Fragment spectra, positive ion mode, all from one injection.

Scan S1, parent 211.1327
HIGH (> 33 %): m/z 95.0496 [C6H7O+] 123.1170 [C9H15+ (C3H4O3 lost)] 179.1066 [C11H15O2+ (CH4O lost)]
MID (8–33 %): m/z 75.0448 [C3H7O2+] 79.0547 [C6H7+] 80.9485 81.0705 [C6H9+] 91.0547 [C7H7+] 93.0703 [C7H9+] 95.0860 [C7H11+] 105.0701 [C8H9+] 107.0857 [C8H11+] 109.1014 [C8H13+] 119.0858 [C9H11+ (C3H8O3 lost)] 121.1014 [C9H13+ (C3H6O3 lost)] 129.0702 [C10H9+ (C2H10O3 lost)] 131.0859 [C10H11+ (C2H8O3 lost)] 133.1012 [C10H13+ (C2H6O3 lost)] 137.0960 [C9H13O+ (C3H6O2 lost)] 139.0753 [C8H11O2+ (C4H8O lost)] 147.1169 [C11H15+ (CH2O2 + H2O lost)] 149.0961 [C10H13O+ (C2H6O2 lost)] 151.1117 [C10H15O+ (C2H4O2 lost)] 157.1011 [C12H13+ (3 H2O lost)] 175.1115 [C12H15O+ (2 H2O lost)]
LOW (≤ 8 %): m/z 85.0653 [C5H9O+] 109.0651 [C7H9O+] 161.0965 [C11H13O+ (CH6O2 lost)]
Identity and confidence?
Ion formula C12H19O3+; adduct and structure open. Estimated probability 1.00. Elutes at 394 s.

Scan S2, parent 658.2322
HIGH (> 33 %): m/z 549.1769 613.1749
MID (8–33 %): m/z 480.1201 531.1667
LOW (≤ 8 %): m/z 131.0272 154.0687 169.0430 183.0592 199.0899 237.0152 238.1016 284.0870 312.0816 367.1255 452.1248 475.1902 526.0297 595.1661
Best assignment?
No annotation. Elutes at 397 s.

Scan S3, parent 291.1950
HIGH (> 33 %): m/z 79.0548 [C6H7+] 81.0705 [C6H9+] 91.0547 [C7H7+] 93.0704 [C7H9+] 95.0861 [C7H11+] 105.0703 [C8H9+] 107.0495 [C7H7O+] 107.0858 [C8H11+] 117.0701 [C9H9+] 119.0857 [C9H11+] 121.1014 [C9H13+] 123.0807 [C8H11O+] 131.0856 [C10H11+] 133.1013 [C10H13+] 145.1011 [C11H13+] 147.1168 [C11H15+] 149.0961 [C10H13O+] 157.1010 [C12H13+] 159.1167 [C12H15+] 161.0958 [C11H13O+] 171.1166 [C13H15+] 175.1118 [C12H15O+] 255.1742 [C18H23O+ (2 H2O lost)] 273.1846 [C18H25O2+ (H2O lost)] 291.1952 [C18H27O3+ precursor]
MID (8–33 %): m/z 129.0698 [C10H9+] 135.0804 [C9H11O+] 143.0854 [C11H11+]
What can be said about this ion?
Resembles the [M+H-H2O]+ spectrum of FA 18:4+1O (CCC=CCC1C(=O)C=CC1CCCCCCCC(=O)O, m/z 275.2006); the precursor differs by +O. Ion formula C18H27O3+. Most simply an extra oxygen (hydroxylated or oxidized form), position undetermined. The link is tentative. Elutes at 397 s.

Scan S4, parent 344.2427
HIGH (> 33 %): m/z 79.0548 [C6H7+] 81.0704 [C6H9+] 91.0547 [C7H7+] 93.0704 [C7H9+] 107.0858 [C8H11+] 119.0857 [C9H11+] 121.1014 [C9H13+] 131.0855 [C10H11+] 133.1012 [C10H13+] 147.1168 [C11H15+] 157.1012 [C12H13+] 175.1117 [C12H15O+] 193.1223 273.1847 [C18H25O2+ (H9NO3 lost)]
MID (8–33 %): m/z 95.0496 [C6H7O+] 95.0860 [C7H11+] 105.0702 [C8H9+] 117.0701 [C9H9+] 123.0806 [C8H11O+] 129.0699 [C10H9+] 135.0806 [C9H11O+] 145.1011 [C11H13+] 149.0961 [C10H13O+] 153.0909 [C9H13O2+] 159.1167 [C12H15+] 161.0961 [C11H13O+] 171.1165 [C13H15+] 255.1739 [C18H23O+ (H11NO4 lost)]
What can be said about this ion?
Likely formula C18H30O5 ([M+NH4]+, ion C18H34NO5+). Estimated probability 0.93. Elutes at 398 s.

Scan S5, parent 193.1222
HIGH (> 33 %): m/z 79.0547 [C6H7+] 91.0547 [C7H7+] 93.0703 [C7H9+] 95.0496 [C6H7O+ (C6H10O lost)] 105.0703 [C8H9+ (C4H8O2 lost)] 119.0857 [C9H11+ (C3H6O2 lost)] 121.1014 [C9H13+ (C3H4O2 lost)] 129.0701 [C10H9+ (C2H8O2 lost)] 131.0856 [C10H11+ (C2H6O2 lost)] 133.1011 [C10H13+ (C2H4O2 lost)] 147.1167 [C11H15+ (CH2O2 lost)] 149.0962 [C10H13O+ (C2H4O lost)] 157.1011 [C12H13+ (2 H2O lost)] 175.1117 [C12H15O+ (H2O lost)] 193.1221 [C12H17O2+ precursor]
MID (8–33 %): m/z 81.0341 [C5H5O+] 81.0705 [C6H9+] 83.0498 [C5H7O+] 85.0289 [C4H5O2+] 97.0653 [C6H9O+ (C6H8O lost)] 107.0496 [C7H7O+ (C5H10O lost)] 107.0861 [C8H11+ (C4H6O2 lost)] 109.0653 [C7H9O+ (C5H8O lost)] 111.0805 [C7H11O+ (C5H6O lost)] 147.0805 [C10H11O+ (C2H6O lost)]
LOW (≤ 8 %): m/z 133.0650 [C9H9O+ (C3H8O lost)] 145.1013 [C11H13+ (CH4O2 lost)] 165.1274 [C11H17O+ (CO lost)]
What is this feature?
Ion formula C12H17O2+; adduct and structure open. Estimated probability 1.00. Possibly an in-source product of S4. Elutes at 398 s.

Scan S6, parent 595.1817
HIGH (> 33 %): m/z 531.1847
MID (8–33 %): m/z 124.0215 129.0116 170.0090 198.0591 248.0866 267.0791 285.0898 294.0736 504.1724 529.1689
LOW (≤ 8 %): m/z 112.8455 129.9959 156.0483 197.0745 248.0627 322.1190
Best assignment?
Unknown. Elutes at 400 s.

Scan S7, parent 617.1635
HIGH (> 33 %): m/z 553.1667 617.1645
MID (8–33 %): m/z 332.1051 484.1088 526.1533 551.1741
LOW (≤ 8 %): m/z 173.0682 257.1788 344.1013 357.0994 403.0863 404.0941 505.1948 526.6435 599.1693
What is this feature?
No annotation. Elutes at 401 s.

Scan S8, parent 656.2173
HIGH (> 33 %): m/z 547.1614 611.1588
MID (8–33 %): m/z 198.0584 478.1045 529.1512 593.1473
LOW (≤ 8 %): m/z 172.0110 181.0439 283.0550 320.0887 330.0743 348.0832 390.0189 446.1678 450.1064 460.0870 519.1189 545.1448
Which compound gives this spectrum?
Unknown. Elutes at 405 s.

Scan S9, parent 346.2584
HIGH (> 33 %): m/z 81.0704 [C6H9+] 107.0859 [C8H11+] 133.1013 [C10H13+] 149.1325 [C11H17+] 173.1176 [C9H17O3+] 195.1379 275.2005 [C18H27O2+ (H9NO3 lost)]
MID (8–33 %): m/z 79.0548 [C6H7+] 91.0547 [C7H7+] 93.0704 [C7H9+] 95.0860 [C7H11+] 97.1017 [C7H13+] 105.0702 [C8H9+] 109.1016 [C8H13+] 119.0858 [C9H11+] 121.1014 [C9H13+] 125.0965 [C8H13O+] 131.0857 [C10H11+] 135.1169 [C10H15+] 145.1010 [C11H13+] 147.1169 [C11H15+] 149.0965 [C10H13O+] 155.1066 [C9H15O2+] 159.1169 [C12H15+] 177.1275 [C12H17O+] 213.1485 [C12H21O3+] 257.1902 [C18H25O+ (H11NO4 lost)] 293.2110 [C18H29O3+ (2 H2O + NH3 lost)]
What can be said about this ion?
Likely formula C18H32O5 ([M+NH4]+, ion C18H36NO5+). Class: Fatty Acyls. Estimated probability 0.98. Elutes at 410 s.

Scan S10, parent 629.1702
HIGH (> 33 %): m/z 547.1611 [C26H22FN7O6+•] 611.1630 [C27H22F3N8O6+ (H2O lost)]
MID (8–33 %): m/z 198.0581 205.0809 320.0894 365.1118 440.1227 [C23H17F3N3O3+] 478.1041 529.1479 [C26H21N6O7+] 537.1749 [C26H22F3N7O3+•] 565.1707 593.1500 [C27H20F3N8O5+ (2 H2O lost)] 629.1687 [C27H24F3N8O7+ precursor]
LOW (≤ 8 %): m/z 156.0481 164.8676 181.0436 221.0744 235.0902 242.8612 298.1568 302.0784 323.3012 328.0830 330.0709
What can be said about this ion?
Formula C27H23F3N8O7 ([M+H]+), rings plus double bonds: 19. No structure assigned. Elutes at 410 s.

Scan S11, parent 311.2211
HIGH (> 33 %): m/z 81.0705 [C6H9+] 133.1013 [C10H13+] 275.2003 [C18H27O2+ (2 H2O lost)]
MID (8–33 %): m/z 79.0549 [C6H7+] 83.0862 [C6H11+] 91.0547 [C7H7+] 93.0704 [C7H9+] 95.0496 [C6H7O+] 95.0860 [C7H11+] 105.0702 [C8H9+] 107.0858 [C8H11+] 109.0654 [C7H9O+] 109.1017 [C8H13+] 117.0706 [C9H9+] 119.0858 [C9H11+] 121.1012 [C9H13+] 123.0808 [C8H11O+] 125.0965 [C8H13O+] 131.0856 [C10H11+] 145.1010 [C11H13+] 147.1168 [C11H15+] 149.0963 [C10H13O+] 159.1174 [C12H15+] 173.1328 209.1176 [C12H17O3+] 237.1128 257.1906 [C18H25O+ (3 H2O lost)] 293.2094
Which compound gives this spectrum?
Ion formula C18H31O4+; adduct and structure open. Class: Fatty Acyls. Estimated probability 1.00. Elutes at 411 s.

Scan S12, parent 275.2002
HIGH (> 33 %): m/z 133.1013 [C10H13+] 275.2005 [C18H27O2+ precursor]
MID (8–33 %): m/z 81.0705 [C6H9+] 91.0547 [C7H7+] 93.0703 [C7H9+] 95.0860 [C7H11+] 105.0702 [C8H9+] 107.0859 [C8H11+] 119.0858 [C9H11+] 131.0856 [C10H11+] 145.1013 [C11H13+] 147.1168 [C11H15+] 149.0963 [C10H13O+] 159.1167 [C12H15+] 257.1895 [C18H25O+ (H2O lost)]
LOW (≤ 8 %): m/z 79.0549 [C6H7+] 83.0862 [C6H11+] 109.1015 [C8H13+] 117.0700 [C9H9+] 121.1014 [C9H13+] 135.0806 [C9H11O+] 135.1170 [C10H15+] 157.1012 [C12H13+] 161.1325 [C12H17+] 163.1117 [C11H15O+] 173.1325 [C13H17+] 229.1954 [C17H25+ (CH2O2 lost)] 239.1790 [C18H23+ (2 H2O lost)]
Identity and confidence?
Ion formula C18H27O2+; adduct and structure open. Class: Fatty Acyls. May be an in-source fragment. Estimated probability 1.00. Possibly an in-source product of S9. Elutes at 411 s.

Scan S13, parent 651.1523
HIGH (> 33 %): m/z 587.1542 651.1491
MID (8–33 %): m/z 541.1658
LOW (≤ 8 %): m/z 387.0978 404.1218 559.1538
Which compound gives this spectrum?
Unknown. Elutes at 412 s.

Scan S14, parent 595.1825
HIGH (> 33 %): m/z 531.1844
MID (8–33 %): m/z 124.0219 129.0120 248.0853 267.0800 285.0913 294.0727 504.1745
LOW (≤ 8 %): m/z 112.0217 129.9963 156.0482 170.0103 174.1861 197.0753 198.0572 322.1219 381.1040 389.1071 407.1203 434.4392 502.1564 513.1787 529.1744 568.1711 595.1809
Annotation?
No annotation. Elutes at 417 s.

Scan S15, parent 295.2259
HIGH (> 33 %): m/z 79.0549 [C6H7+] 81.0704 [C6H9+] 93.0703 [C7H9+] 95.0861 [C7H11+] 99.0808 [C6H11O+] 107.0859 [C8H11+] 111.0807 [C7H11O+] 121.1014 [C9H13+] 133.1011 [C10H13+] 147.1168 [C11H15+] 151.1117 [C10H15O+] 277.2160 [C18H29O2+ (H2O lost)]
MID (8–33 %): m/z 83.0862 [C6H11+] 91.0547 [C7H7+] 95.0495 [C6H7O+] 97.0653 [C6H9O+] 97.1017 [C7H13+] 105.0702 [C8H9+] 109.1013 [C8H13+] 119.0860 [C9H11+] 125.0961 [C8H13O+] 135.1169 [C10H15+] 149.1323 [C11H17+] 161.1331 [C12H17+] 163.1118 [C11H15O+] 165.1270 [C11H17O+] 179.1427 [C12H19O+] 295.2259 [C18H31O3+ precursor]
What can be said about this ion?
Ion formula C18H31O3+; adduct and structure open. Estimated probability 1.00. Elutes at 434 s.

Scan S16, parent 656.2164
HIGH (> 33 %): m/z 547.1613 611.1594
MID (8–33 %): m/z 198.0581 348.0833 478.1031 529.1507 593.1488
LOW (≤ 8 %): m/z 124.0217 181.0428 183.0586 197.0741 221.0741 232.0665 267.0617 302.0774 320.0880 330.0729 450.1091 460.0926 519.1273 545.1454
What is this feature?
Unassigned. Elutes at 434 s.

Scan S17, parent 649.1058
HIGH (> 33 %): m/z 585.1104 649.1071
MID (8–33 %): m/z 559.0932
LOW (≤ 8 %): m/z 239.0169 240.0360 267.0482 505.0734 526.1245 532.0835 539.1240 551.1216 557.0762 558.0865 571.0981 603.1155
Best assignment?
Unassigned. Elutes at 435 s.

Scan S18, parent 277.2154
HIGH (> 33 %): m/z 93.0704 [C7H9+] 107.0857 [C8H11+] 135.1171 [C10H15+] 277.2157 [C18H29O2+ precursor]
MID (8–33 %): m/z 79.0548 [C6H7+] 81.0706 [C6H9+] 83.0860 [C6H11+] 91.0546 [C7H7+] 95.0858 [C7H11+] 99.0809 [C6H11O+] 105.0703 [C8H9+] 109.1015 [C8H13+] 111.0808 [C7H11O+] 119.0856 [C9H11+] 121.1012 [C9H13+] 131.0857 [C10H11+] 133.1015 [C10H13+] 145.1014 [C11H13+] 147.1172 [C11H15+] 149.0964 [C10H13O+] 149.1323 [C11H17+] 151.1119 [C10H15O+] 161.1328 [C12H17+] 163.1112 [C11H15O+] 163.1482 [C12H19+] 185.1332 241.1954 [C18H25+ (2 H2O lost)] 259.2065 [C18H27O+ (H2O lost)]
Best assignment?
Ion formula C18H29O2+; adduct and structure open. Estimated probability 1.00. Co-elutes with S15, which gives this ion as a fragment: possibly formed in the source. Elutes at 435 s.

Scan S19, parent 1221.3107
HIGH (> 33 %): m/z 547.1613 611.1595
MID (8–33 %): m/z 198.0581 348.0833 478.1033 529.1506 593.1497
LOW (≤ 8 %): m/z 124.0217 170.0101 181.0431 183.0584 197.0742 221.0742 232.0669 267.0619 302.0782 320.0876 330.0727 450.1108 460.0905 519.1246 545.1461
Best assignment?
Not annotated. Elutes at 437 s.

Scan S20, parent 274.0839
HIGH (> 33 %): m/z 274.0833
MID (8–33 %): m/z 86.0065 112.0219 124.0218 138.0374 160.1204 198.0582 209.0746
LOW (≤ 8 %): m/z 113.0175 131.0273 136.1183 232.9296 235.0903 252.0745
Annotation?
Not annotated. Elutes at 437 s.

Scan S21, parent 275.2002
HIGH (> 33 %): m/z 133.1013 [C10H13+] 275.2004 [C18H27O2+ precursor]
MID (8–33 %): m/z 79.0549 [C6H7+] 81.0704 [C6H9+] 91.0547 [C7H7+] 93.0703 [C7H9+] 95.0859 [C7H11+] 105.0703 [C8H9+] 107.0859 [C8H11+] 109.0650 [C7H9O+] 109.1016 [C8H13+] 119.0857 [C9H11+] 121.1014 [C9H13+] 131.0857 [C10H11+] 145.1011 [C11H13+] 147.1169 [C11H15+] 149.0958 [C10H13O+] 159.1168 [C12H15+] 173.1324 [C13H17+] 257.1898 [C18H25O+ (H2O lost)]
LOW (≤ 8 %): m/z 117.0699 [C9H9+] 135.0806 [C9H11O+] 135.1169 [C10H15+] 149.1326 [C11H17+] 157.1012 [C12H13+] 161.1326 [C12H17+] 163.1114 [C11H15O+] 239.1797 [C18H23+ (2 H2O lost)]
Which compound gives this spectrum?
Ion formula C18H27O2+; adduct and structure open. Class: Fatty Acyls. Estimated probability 1.00. Elutes at 439 s.

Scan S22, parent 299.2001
HIGH (> 33 %): m/z 281.1911 [C20H25O+ (H2O lost)] 299.1998 [C20H27O2+ precursor]
MID (8–33 %): m/z 91.0547 [C7H7+] 93.0704 [C7H9+] 105.0704 [C8H9+] 117.0701 [C9H9+] 119.0858 [C9H11+] 129.0701 [C10H9+] 131.0855 [C10H11+] 133.1013 [C10H13+] 143.0854 [C11H11+] 145.1013 [C11H13+] 155.0856 [C12H11+] 157.1013 [C12H13+] 159.1170 [C12H15+] 169.1013 [C13H13+] 171.1172 [C13H15+] 183.1167 [C14H15+] 185.0963 [C13H13O+] 185.1326 [C14H17+] 187.1110 [C13H15O+] 197.1326 [C15H17+] 211.1119 [C15H15O+ (C5H12O lost)] 215.1434 [C15H19O+ (C5H8O lost)] 229.1221 [C15H17O2+ (C5H10 lost)] 239.1794 [C18H23+ (C2H4O2 lost)] 253.1951 [C19H25+ (CH2O2 lost)] 263.1797 [C20H23+ (2 H2O lost)]
Annotation?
Ion formula C20H27O2+; adduct and structure open. Estimated probability 1.00. Elutes at 443 s.

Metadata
Source given for the study: environmental samples
Acquired on: Q Exactive
Preparation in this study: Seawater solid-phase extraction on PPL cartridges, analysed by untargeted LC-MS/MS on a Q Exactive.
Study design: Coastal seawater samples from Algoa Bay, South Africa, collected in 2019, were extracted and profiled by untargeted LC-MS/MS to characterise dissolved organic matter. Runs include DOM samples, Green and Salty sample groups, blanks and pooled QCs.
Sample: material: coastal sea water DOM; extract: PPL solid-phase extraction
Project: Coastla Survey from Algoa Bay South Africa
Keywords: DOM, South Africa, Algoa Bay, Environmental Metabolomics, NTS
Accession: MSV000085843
